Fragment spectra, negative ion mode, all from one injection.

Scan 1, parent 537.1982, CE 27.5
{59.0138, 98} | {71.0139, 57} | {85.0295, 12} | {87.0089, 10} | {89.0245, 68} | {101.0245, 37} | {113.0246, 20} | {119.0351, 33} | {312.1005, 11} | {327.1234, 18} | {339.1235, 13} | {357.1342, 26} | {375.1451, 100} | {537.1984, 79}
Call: The ion is C26H33O12-.
Peaks: m/z 537.1984 C26H33O12- (precursor); m/z 375.1451 C20H23O7-; m/z 357.1342 C20H21O6-; m/z 339.1235 C20H19O5-; m/z 327.1234 C19H19O5-; m/z 312.1005 C18H16O5-•; m/z 119.0351 C4H7O4-; m/z 113.0246 C5H5O3-; m/z 101.0245 C4H5O3-; m/z 89.0245 C3H5O3-; m/z 87.0089 C3H3O3-; m/z 85.0295 C4H5O2-; m/z 71.0139 C3H3O2-; m/z 59.0138 C2H3O2-

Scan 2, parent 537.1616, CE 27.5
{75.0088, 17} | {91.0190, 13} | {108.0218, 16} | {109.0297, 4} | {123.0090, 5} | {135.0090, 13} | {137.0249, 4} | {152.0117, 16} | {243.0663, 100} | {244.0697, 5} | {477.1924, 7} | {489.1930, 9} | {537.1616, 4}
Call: Likely formula C25H30O13 ([M-H]-, ion C25H29O13-).
Peaks: m/z 537.1616 C25H29O13- (precursor); m/z 243.0663 C14H11O4-; m/z 152.0117 C7H4O4-•; m/z 137.0249 C7H5O3-; m/z 109.0297 C6H5O2-; m/z 108.0218 C6H4O2-•; m/z 75.0088 C2H3O3-

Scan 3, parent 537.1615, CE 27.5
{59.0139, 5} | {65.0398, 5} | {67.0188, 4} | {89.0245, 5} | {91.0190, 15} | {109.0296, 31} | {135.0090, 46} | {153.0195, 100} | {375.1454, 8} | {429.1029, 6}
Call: Likely formula C25H30O13 ([M-H]-, ion C25H29O13-).
Peaks: m/z 375.1454 C20H23O7-; m/z 153.0195 C7H5O4-; m/z 109.0296 C6H5O2-; m/z 89.0245 C3H5O3-; m/z 67.0188 C4H3O-; m/z 65.0398 C5H5-; m/z 59.0139 C2H3O2-
Chance of each structure for C25H30O13 [M-H]-: O=C(OCc1ccccc1)c1c(O)cccc1OC1OC(COC2OCC(O)(CO)C2O)C(O)C(O)C1O (8%); O=C(OCc1ccccc1)c1c(O)cccc1OC1OC(CO)C(O)C(O)C1OC1OCC(O)(CO)C1O (6%); something else (86%)

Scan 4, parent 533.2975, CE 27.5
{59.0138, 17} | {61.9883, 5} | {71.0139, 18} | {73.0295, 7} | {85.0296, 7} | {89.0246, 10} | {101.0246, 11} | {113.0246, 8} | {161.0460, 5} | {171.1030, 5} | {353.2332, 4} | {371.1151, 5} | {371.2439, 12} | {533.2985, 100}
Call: The ion is C26H45O11-.
Peaks: m/z 533.2985 C26H45O11- (precursor); m/z 371.2439 C20H35O6-; m/z 353.2332 C20H33O5-; m/z 171.1030 C9H15O3-; m/z 161.0460 C6H9O5-; m/z 113.0246 C5H5O3-; m/z 101.0246 C4H5O3-; m/z 89.0246 C3H5O3-; m/z 85.0296 C4H5O2-; m/z 73.0295 C3H5O2-; m/z 71.0139 C3H3O2-; m/z 59.0138 C2H3O2-

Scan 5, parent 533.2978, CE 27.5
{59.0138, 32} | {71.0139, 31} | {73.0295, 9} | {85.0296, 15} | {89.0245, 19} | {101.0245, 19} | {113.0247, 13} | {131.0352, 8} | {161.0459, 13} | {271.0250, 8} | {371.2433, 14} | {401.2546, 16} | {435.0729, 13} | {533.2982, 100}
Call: The ion is C26H45O11-.
Peaks: m/z 533.2982 C26H45O11- (precursor); m/z 401.2546 C21H37O7-; m/z 161.0459 C6H9O5-; m/z 131.0352 C5H7O4-; m/z 113.0247 C5H5O3-; m/z 101.0245 C4H5O3-; m/z 89.0245 C3H5O3-; m/z 85.0296 C4H5O2-; m/z 73.0295 C3H5O2-; m/z 71.0139 C3H3O2-; m/z 59.0138 C2H3O2-

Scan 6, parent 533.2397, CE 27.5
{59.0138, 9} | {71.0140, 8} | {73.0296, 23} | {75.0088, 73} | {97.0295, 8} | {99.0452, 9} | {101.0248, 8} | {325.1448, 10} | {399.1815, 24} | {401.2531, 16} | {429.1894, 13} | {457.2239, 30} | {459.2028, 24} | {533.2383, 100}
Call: The ion is C28H37O10-.
Peaks: m/z 533.2383 C28H37O10- (precursor); m/z 459.2028 C25H31O8-; m/z 457.2239 C26H33O7-; m/z 399.1815 C23H27O6-; m/z 325.1448 C20H21O4-; m/z 101.0248 C4H5O3-; m/z 99.0452 C5H7O2-; m/z 97.0295 C5H5O2-; m/z 75.0088 C2H3O3-; m/z 73.0296 C3H5O2-; m/z 71.0140 C3H3O2-; m/z 59.0138 C2H3O2-

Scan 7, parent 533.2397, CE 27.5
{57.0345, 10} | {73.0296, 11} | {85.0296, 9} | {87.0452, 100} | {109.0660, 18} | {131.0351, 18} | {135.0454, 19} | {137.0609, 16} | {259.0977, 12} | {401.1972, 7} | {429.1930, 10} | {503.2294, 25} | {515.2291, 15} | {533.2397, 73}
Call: Likely formula C28H38O10 ([M-H]-, ion C28H37O10-).
Peaks: m/z 533.2397 C28H37O10- (precursor); m/z 515.2291 C28H35O9-; m/z 503.2294 C27H35O9-; m/z 429.1930 C24H29O7-; m/z 401.1972 C23H29O6-; m/z 259.0977 C15H15O4-; m/z 137.0609 C8H9O2-; m/z 135.0454 C8H7O2-; m/z 131.0351 C5H7O4-; m/z 109.0660 C7H9O-; m/z 87.0452 C4H7O2-; m/z 85.0296 C4H5O2-; m/z 73.0296 C3H5O2-; m/z 57.0345 C3H5O-

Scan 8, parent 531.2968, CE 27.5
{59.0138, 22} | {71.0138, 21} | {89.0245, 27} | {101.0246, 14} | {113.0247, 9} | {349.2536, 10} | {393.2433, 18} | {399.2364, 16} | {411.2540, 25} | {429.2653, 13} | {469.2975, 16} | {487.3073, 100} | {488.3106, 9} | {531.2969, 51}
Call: Likely formula C30H44O8 ([M-H]-, ion C30H43O8-).
Peaks: m/z 531.2969 C30H43O8- (precursor); m/z 487.3073 C29H43O6-; m/z 469.2975 C29H41O5-; m/z 429.2653 C26H37O5-; m/z 411.2540 C26H35O4-; m/z 393.2433 C26H33O3-; m/z 349.2536 C25H33O-; m/z 113.0247 C5H5O3-; m/z 101.0246 C4H5O3-; m/z 89.0245 C3H5O3-; m/z 71.0138 C3H3O2-; m/z 59.0138 C2H3O2-

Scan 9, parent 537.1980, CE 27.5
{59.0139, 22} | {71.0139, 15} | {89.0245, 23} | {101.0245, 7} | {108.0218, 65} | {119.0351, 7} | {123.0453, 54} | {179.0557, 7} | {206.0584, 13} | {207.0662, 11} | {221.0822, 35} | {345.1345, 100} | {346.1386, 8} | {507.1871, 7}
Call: The ion is C26H33O12-.
Peaks: m/z 507.1871 C25H31O11-; m/z 345.1345 C19H21O6-; m/z 221.0822 C12H13O4-; m/z 207.0662 C11H11O4-; m/z 206.0584 C11H10O4-•; m/z 179.0557 C6H11O6-; m/z 123.0453 C7H7O2-; m/z 119.0351 C4H7O4-; m/z 108.0218 C6H4O2-•; m/z 101.0245 C4H5O3-; m/z 89.0245 C3H5O3-; m/z 71.0139 C3H3O2-; m/z 59.0139 C2H3O2-

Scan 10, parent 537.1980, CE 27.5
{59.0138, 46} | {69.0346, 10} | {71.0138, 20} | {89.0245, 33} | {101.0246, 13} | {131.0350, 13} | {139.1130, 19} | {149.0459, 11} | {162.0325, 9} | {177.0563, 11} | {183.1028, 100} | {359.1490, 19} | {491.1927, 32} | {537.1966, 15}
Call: The ion is C26H33O12-.
Peaks: m/z 537.1966 C26H33O12- (precursor); m/z 491.1927 C25H31O10-; m/z 183.1028 C10H15O3-; m/z 177.0563 C10H9O3-; m/z 149.0459 C5H9O5-; m/z 139.1130 C9H15O-; m/z 131.0350 C5H7O4-; m/z 101.0246 C4H5O3-; m/z 89.0245 C3H5O3-; m/z 71.0138 C3H3O2-; m/z 69.0346 C4H5O-; m/z 59.0138 C2H3O2-

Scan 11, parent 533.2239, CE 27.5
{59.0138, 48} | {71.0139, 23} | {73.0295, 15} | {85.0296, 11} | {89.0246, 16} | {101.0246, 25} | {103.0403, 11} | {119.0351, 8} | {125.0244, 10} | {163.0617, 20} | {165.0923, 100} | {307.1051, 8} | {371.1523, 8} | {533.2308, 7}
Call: The ion is C24H37O13-.
Peaks: m/z 533.2308 C24H37O13- (precursor); m/z 165.0923 C10H13O2-; m/z 163.0617 C6H11O5-; m/z 125.0244 C6H5O3-; m/z 119.0351 C4H7O4-; m/z 103.0403 C4H7O3-; m/z 101.0246 C4H5O3-; m/z 89.0246 C3H5O3-; m/z 85.0296 C4H5O2-; m/z 73.0295 C3H5O2-; m/z 71.0139 C3H3O2-; m/z 59.0138 C2H3O2-

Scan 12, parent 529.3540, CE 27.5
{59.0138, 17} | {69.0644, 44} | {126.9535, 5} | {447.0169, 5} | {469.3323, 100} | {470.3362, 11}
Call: The ion is C32H49O6-.
Peaks: m/z 469.3323 C30H45O4-; m/z 59.0138 C2H3O2-

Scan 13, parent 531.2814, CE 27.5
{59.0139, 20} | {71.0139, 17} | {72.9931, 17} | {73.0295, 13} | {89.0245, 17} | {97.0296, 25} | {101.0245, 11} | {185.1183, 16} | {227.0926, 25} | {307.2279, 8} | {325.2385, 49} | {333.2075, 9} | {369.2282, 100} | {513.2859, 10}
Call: The ion is C26H43O11-.
Peaks: m/z 369.2282 C20H33O6-; m/z 333.2075 C20H29O4-; m/z 325.2385 C19H33O4-; m/z 307.2279 C19H31O3-; m/z 227.0926 C11H15O5-; m/z 185.1183 C10H17O3-; m/z 101.0245 C4H5O3-; m/z 97.0296 C5H5O2-; m/z 89.0245 C3H5O3-; m/z 73.0295 C3H5O2-; m/z 72.9931 C2HO3-; m/z 71.0139 C3H3O2-; m/z 59.0139 C2H3O2-

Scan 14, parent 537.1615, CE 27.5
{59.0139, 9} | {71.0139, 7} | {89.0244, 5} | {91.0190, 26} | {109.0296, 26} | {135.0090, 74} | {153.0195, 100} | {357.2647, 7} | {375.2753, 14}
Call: Likely formula C25H30O13 ([M-H]-, ion C25H29O13-).
Peaks: m/z 153.0195 C7H5O4-; m/z 109.0296 C6H5O2-; m/z 89.0244 C3H5O3-; m/z 71.0139 C3H3O2-; m/z 59.0139 C2H3O2-
Chance of each structure for C25H30O13 [M-H]-: O=C(OCc1ccccc1)c1c(O)cccc1OC1OC(COC2OCC(O)(CO)C2O)C(O)C(O)C1O (8%); O=C(OCc1ccccc1)c1c(O)cccc1OC1OC(CO)C(O)C(O)C1OC1OCC(O)(CO)C1O (6%); something else (86%)

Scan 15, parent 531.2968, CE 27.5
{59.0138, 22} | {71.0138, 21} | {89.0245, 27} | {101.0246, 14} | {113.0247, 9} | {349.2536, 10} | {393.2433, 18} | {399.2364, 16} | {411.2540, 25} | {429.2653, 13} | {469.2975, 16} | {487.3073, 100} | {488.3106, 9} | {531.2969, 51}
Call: Likely formula C30H44O8 ([M-H]-, ion C30H43O8-).
Peaks: m/z 531.2969 C30H43O8- (precursor); m/z 487.3073 C29H43O6-; m/z 469.2975 C29H41O5-; m/z 429.2653 C26H37O5-; m/z 411.2540 C26H35O4-; m/z 393.2433 C26H33O3-; m/z 349.2536 C25H33O-; m/z 113.0247 C5H5O3-; m/z 101.0246 C4H5O3-; m/z 89.0245 C3H5O3-; m/z 71.0138 C3H3O2-; m/z 59.0138 C2H3O2-

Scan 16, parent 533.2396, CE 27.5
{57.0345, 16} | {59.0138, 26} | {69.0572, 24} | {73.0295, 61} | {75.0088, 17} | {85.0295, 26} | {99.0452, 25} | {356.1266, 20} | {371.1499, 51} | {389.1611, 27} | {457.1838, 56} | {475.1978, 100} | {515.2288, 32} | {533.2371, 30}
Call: The ion is C28H37O10-.
Peaks: m/z 533.2371 C28H37O10- (precursor); m/z 515.2288 C28H35O9-; m/z 475.1978 C25H31O9-; m/z 389.1611 C21H25O7-; m/z 371.1499 C21H23O6-; m/z 356.1266 C20H20O6-•; m/z 99.0452 C5H7O2-; m/z 85.0295 C4H5O2-; m/z 75.0088 C2H3O3-; m/z 73.0295 C3H5O2-; m/z 59.0138 C2H3O2-; m/z 57.0345 C3H5O-

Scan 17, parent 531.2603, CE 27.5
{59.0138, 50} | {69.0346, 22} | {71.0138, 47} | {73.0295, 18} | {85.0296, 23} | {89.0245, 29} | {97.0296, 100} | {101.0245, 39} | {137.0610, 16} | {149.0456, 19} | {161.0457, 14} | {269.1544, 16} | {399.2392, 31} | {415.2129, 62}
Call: Likely formula C29H40O9 ([M-H]-, ion C29H39O9-).
Peaks: m/z 415.2129 C24H31O6-; m/z 399.2392 C21H35O7-; m/z 269.1544 C18H21O2-; m/z 161.0457 C6H9O5-; m/z 149.0456 C5H9O5-; m/z 137.0610 C8H9O2-; m/z 101.0245 C4H5O3-; m/z 97.0296 C5H5O2-; m/z 89.0245 C3H5O3-; m/z 85.0296 C4H5O2-; m/z 73.0295 C3H5O2-; m/z 71.0138 C3H3O2-; m/z 69.0346 C4H5O-; m/z 59.0138 C2H3O2-
Chance of each structure for C29H40O9 [M-H]-: CC1=CC(C(O)C(C)C2C3C2(C)CCC24CC56OC(=O)CC5OC(C)(C)C6CCC2C(O)C3(O)O4)OC1=O (6%); CC1=CC(C(O)C(C)C2C3C(O)C(=O)C4CCC5C(C)(C)OC6CC(=O)OC65CC4(O)CCC32C)OC1=O (4%); something else (90%)

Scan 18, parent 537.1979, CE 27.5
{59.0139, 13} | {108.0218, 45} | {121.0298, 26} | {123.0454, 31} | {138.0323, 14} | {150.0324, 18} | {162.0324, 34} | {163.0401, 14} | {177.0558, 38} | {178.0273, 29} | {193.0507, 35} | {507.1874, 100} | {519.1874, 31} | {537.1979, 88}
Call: The ion is C26H33O12-.
Peaks: m/z 537.1979 C26H33O12- (precursor); m/z 519.1874 C26H31O11-; m/z 507.1874 C25H31O11-; m/z 193.0507 C10H9O4-; m/z 178.0273 C9H6O4-•; m/z 177.0558 C10H9O3-; m/z 163.0401 C9H7O3-; m/z 162.0324 C9H6O3-•; m/z 150.0324 C8H6O3-•; m/z 138.0323 C7H6O3-•; m/z 123.0454 C7H7O2-; m/z 121.0298 C7H5O2-; m/z 108.0218 C6H4O2-•; m/z 59.0139 C2H3O2-

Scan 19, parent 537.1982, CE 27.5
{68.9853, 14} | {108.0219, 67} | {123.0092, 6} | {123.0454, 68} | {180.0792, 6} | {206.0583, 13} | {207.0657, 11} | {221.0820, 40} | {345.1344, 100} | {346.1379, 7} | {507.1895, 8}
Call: The ion is C26H33O12-.
Peaks: m/z 507.1895 C25H31O11-; m/z 345.1344 C19H21O6-; m/z 221.0820 C12H13O4-; m/z 207.0657 C11H11O4-; m/z 206.0583 C11H10O4-•; m/z 123.0454 C7H7O2-; m/z 108.0219 C6H4O2-•

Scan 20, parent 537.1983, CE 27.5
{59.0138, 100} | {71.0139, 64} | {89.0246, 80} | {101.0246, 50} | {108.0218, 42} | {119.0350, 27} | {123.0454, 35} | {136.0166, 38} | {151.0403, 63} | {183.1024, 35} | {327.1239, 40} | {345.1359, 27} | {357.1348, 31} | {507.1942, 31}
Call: The ion is C26H33O12-.
Peaks: m/z 357.1348 C20H21O6-; m/z 345.1359 C19H21O6-; m/z 327.1239 C19H19O5-; m/z 183.1024 C10H15O3-; m/z 151.0403 C8H7O3-; m/z 136.0166 C7H4O3-•; m/z 123.0454 C7H7O2-; m/z 119.0350 C4H7O4-; m/z 108.0218 C6H4O2-•; m/z 101.0246 C4H5O3-; m/z 89.0246 C3H5O3-; m/z 71.0139 C3H3O2-; m/z 59.0138 C2H3O2-

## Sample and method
Organism listed for the study: Schisandra chinensis
Mass spectrometer: Q Exactive
Data set: Reference metabolome of Schisandra chinensis, several tissues, redundant spectra removed
